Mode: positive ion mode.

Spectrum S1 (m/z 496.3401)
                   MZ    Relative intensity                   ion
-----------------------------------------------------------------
               86.094                  0.13
               95.088                  0.14
              104.108                  0.20            C5H14NO+
              104.128                  0.08
              124.998                  0.10
              129.040                  0.14
              133.086                  0.09
              143.103                  0.14
              151.109                  0.10
              167.101                  0.11
              173.011                  0.11
              184.074                  1.00          C5H15NO4P+
              239.106                  0.13
              257.103                  0.08
              267.151                  0.09
              277.142                  0.09
              296.203                  0.10
              313.275                  0.11           C19H37O3+
              314.284                  0.18            C22H36N+
              321.094                  0.13
              337.166                  0.13
              339.261                  0.09
              341.149                  0.10
              357.150                  0.14
              372.181                  0.09
              392.205                  0.09
              406.192                  0.13
              421.392                  0.09
              423.167                  0.09
              425.179                  0.10
              437.194                  0.16
              441.164                  0.09
              475.202                  0.10
              476.204                  0.10
              480.330                  0.10
              493.360                  0.12
Which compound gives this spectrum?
Lipid: LPC 16:0 (C24H50NO7P, [M+H]+). Branching and the place of the chain on the backbone are not determined. Retention time: 6.8 min.

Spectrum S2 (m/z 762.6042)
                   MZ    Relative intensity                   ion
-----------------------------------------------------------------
              127.152                  0.12
              137.134                  0.12
              163.208                  0.19
              177.162                  0.13
              184.073                  1.00          C5H15NO4P+
              185.076                  0.27
              189.137                  0.12
              199.129                  0.14
              218.161                  0.15
              227.124                  0.20
              228.132                  0.12
              283.157                  0.13         C18H21NO2+•
              291.293                  0.14
              321.151                  0.13
              325.748                  0.12
              335.038                  0.15
              351.194                  0.13
              365.136                  0.32          C15H26O8P+
              367.326                  0.13
              375.875                  0.13
              384.207                  0.17
              421.233                  0.23          C20H38O7P+
              422.239                  0.15
              423.238                  0.13
              424.269                  0.18
              451.237                  0.13
              475.206                  0.14
              523.240                  0.13
              531.393                  0.13
              557.317                  0.13
              585.281                  0.13
              603.527                  0.14
              637.176                  0.14
              649.326                  0.13
              681.132                  0.16
              724.369                  0.16
What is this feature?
phosphatidylcholine; PC 34:0; C42H84NO8P; [M+H]+. Retention time: 7.3 min.

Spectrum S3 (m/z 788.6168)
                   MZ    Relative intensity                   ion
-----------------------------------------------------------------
               89.061                  0.08
              111.114                  0.06
              123.121                  0.07
              133.086                  0.06
              143.110                  0.06
              172.194                  0.07
              176.063                  0.06
              177.119                  0.06
              183.954                  0.07
              184.074                  1.00          C5H15NO4P+
              185.079                  0.18
              208.000                  0.06           C5H7NO6P+
              221.122                  0.06
              235.133                  0.06           C14H19O3+
              263.134                  0.06
              274.093                  0.07
              299.159                  0.06
              315.296                  0.07
              329.065                  0.05
              341.305                  0.11           C21H41O3+
              352.280                  0.07
              445.254                  0.06
              465.290                  0.06
              475.541                  0.06
              524.356                  0.09
              539.268                  0.06
              603.539                  0.06
              605.552                  0.46           C39H73O4+
              605.647                  0.06
              606.555                  0.22
              607.555                  0.07
              619.063                  0.06
              626.116                  0.08
              769.336                  0.06
              773.554                  0.06
              788.609                  0.13 C44H87NO8P+ (precursor)
Annotation?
[M+H]+ of PC 36:1, C44H86NO8P (rule-based lipid annotation). Retention time: 7.4 min.

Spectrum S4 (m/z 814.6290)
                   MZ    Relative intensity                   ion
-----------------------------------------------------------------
              119.091                  0.12
              125.003                  0.15
              149.156                  0.16
              153.085                  0.08
              164.106                  0.13
              177.088                  0.09
              184.038                  0.14          C4H11NO5P+
              184.072                  1.00          C5H15NO4P+
              185.075                  0.22
              185.153                  0.09           C11H21O2+
              189.090                  0.09           C12H13O2+
              211.007                  0.09
              259.125                  0.11
              264.274                  0.13
              274.096                  0.10         C12H19O5P+•
              289.187                  0.11
              297.195                  0.09
              299.145                  0.10
              301.187                  0.10
              335.260                  0.10           C21H35O3+
              393.110                  0.09
              405.243                  0.10           C27H33O3+
              413.003                  0.09
              444.213                  0.11         C21H35NO7P+
              466.249                  0.09
              479.328                  0.09
              521.337                  0.12
              591.395                  0.09
              605.549                  0.09           C39H73O4+
              628.527                  0.11
              631.564                  0.21           C41H75O4+
              632.571                  0.21         C37H79NO4P+
              633.649                  0.09
              713.454                  0.10
              777.383                  0.09
              810.557                  0.12
Best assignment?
Level 3: PC 38:2 | C46H88NO8P | [M+H]+. Retention time: 8.0 min.

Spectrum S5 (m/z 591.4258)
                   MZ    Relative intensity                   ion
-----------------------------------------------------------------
               81.072                  0.07
               83.047                  0.07
               95.109                  0.08
               99.958                  0.08
              117.089                  0.05
              121.067                  0.06
              123.116                  0.06              C9H15+
              135.005                  0.05
              137.136                  0.05
              149.136                  0.08
              157.066                  0.05             C11H9O+
              157.098                  0.06
              165.054                  0.08             C9H9O3+
              171.881                  0.06
              175.115                  0.06
              179.147                  0.08
              203.183                  0.05
              243.100                  0.06
              253.875                  0.06
              257.189                  0.09            C18H25O+
              287.961                  0.05
              315.152                  0.06
              327.300                  0.05
              336.254                  0.06
              369.253                  0.05
              374.978                  0.05
              383.245                  0.07           C21H35O6+
              394.318                  0.06
              400.308                  0.05
              411.362                  1.00            C29H47O+
              412.367                  0.22
              412.418                  0.07
              413.318                  0.07
              413.371                  0.07
              429.385                  0.12
              589.435                  0.12
Best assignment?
The ion is C35H59O7+. Estimated probability 0.95. Retention time: 8.4 min.

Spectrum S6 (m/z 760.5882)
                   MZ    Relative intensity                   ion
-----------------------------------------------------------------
               86.097                  0.06             C5H12N+
               95.053                  0.07
               98.988                  0.06
              125.005                  0.05
              175.138                  0.07
              176.921                  0.05
              184.074                  1.00          C5H15NO4P+
              185.081                  0.10            C9H13O4+
              187.087                  0.06
              189.058                  0.07
              192.120                  0.05
              196.178                  0.05
              200.123                  0.05
              225.047                  0.05
              231.156                  0.06
              340.283                  0.06          C20H38NO3+
              365.296                  0.11
              366.793                  0.05
              367.323                  0.23           C26H41N+•
              368.312                  0.13
              369.337                  0.06           C23H45O3+
              392.306                  0.06
              395.344                  0.05
              443.744                  0.06
              527.400                  0.05
              532.392                  0.07
              563.443                  0.06          C31H64O6P+
              591.481                  0.05
              593.417                  0.06          C31H62O8P+
              617.577                  0.07
              618.594                  0.08
              619.580                  0.06          C37H80O4P+
              642.012                  0.05
              672.990                  0.07
              697.440                  0.05
              729.031                  0.05
Which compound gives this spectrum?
phosphatidylcholine; PC 34:1; C42H82NO8P; [M+H]+. Retention time: 10.2 min.

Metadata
Organism: Mus musculus
Instrument: maXis
Preparation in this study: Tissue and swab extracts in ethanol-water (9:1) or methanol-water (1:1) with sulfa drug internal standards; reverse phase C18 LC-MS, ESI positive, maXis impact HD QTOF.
Genotype: specific pathogen free
Method: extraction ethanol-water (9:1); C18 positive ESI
Extract: ethanol-water (9:1)
Sex: female
Health: healthy
Dataset: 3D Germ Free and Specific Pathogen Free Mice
